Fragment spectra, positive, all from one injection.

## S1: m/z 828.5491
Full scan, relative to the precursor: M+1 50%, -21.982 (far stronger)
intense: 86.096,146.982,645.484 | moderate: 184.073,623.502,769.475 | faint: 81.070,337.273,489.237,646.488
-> Likely formula C46H80NO8P ([M+Na]+, ion C46H80NNaO8P+). Class: Glycerophospholipids. (p = 0.95). Observed at 918 s. Collision energy 27.5.
Peak assignments: 81.070 = C6H9+; 86.096 = C5H12N+; 146.982 = C2H5NaO4P+; 337.273 = C21H37O3+; 489.237 = C25H39NaO6P+; 769.475 = C43H71NaO8P+

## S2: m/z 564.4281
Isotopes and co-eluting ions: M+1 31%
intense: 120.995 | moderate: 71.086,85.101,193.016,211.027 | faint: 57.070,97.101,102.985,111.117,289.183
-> Ion formula C30H62NO6S+; adduct and structure open. (p = 0.97). Observed at 915 s. Collision energy 27.5.
Peak assignments: 57.070 = C4H9+; 71.086 = C5H11+; 85.101 = C6H13+; 97.101 = C7H13+; 102.985 = C3H3O2S+; 120.995 = C3H5O3S+; 193.016 = C6H9O5S+; 211.027 = C6H11O6S+

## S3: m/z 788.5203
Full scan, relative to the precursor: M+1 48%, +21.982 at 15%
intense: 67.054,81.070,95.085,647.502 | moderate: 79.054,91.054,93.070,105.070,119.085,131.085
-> Ion formula C45H75NO8P+; adduct and structure open. Class: Glycerophospholipids. (p = 1.00). Observed at 917 s. Collision energy 27.5.
Peak assignments: 67.054 = C5H7+; 79.054 = C6H7+; 81.070 = C6H9+; 91.054 = C7H7+; 93.070 = C7H9+; 95.085 = C7H11+; 105.070 = C8H9+; 119.085 = C9H11+; 131.085 = C10H11+; 647.502 = C43H67O4+

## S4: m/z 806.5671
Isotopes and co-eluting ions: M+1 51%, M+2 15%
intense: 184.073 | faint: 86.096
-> Lipid PC 38:6 (C46H80NO8P, [M+H]+); chains and positions are not fixed. (p = 0.96). Observed at 915 s. Collision energy 27.5.

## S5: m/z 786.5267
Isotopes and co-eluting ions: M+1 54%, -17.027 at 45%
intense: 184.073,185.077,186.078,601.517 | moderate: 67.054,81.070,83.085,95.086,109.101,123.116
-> PS 36:3, C42H76NO10P, [M+H]+; phosphatidylserine by its class-specific fragments. Observed at 918 s. Collision energy 27.5.
Peak assignments: 67.054 = C5H7+; 81.070 = C6H9+; 83.085 = C6H11+; 95.086 = C7H11+; 109.101 = C8H13+; 123.116 = C9H15+; 601.517 = C39H69O4+

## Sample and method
Instrument: Thermo Q Exactive Orbitrap
Study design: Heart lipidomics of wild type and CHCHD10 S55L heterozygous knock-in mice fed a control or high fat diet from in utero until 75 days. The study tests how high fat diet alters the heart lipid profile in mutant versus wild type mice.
Sample metadata: method: positive mode; run type: pooled QC; chromatography: Reversed phase; Imtakt Cadenza CD-C18 (150 x 2.1mm, 3um); material: Heart; genotype: CHCHD10 S55L Het
Project: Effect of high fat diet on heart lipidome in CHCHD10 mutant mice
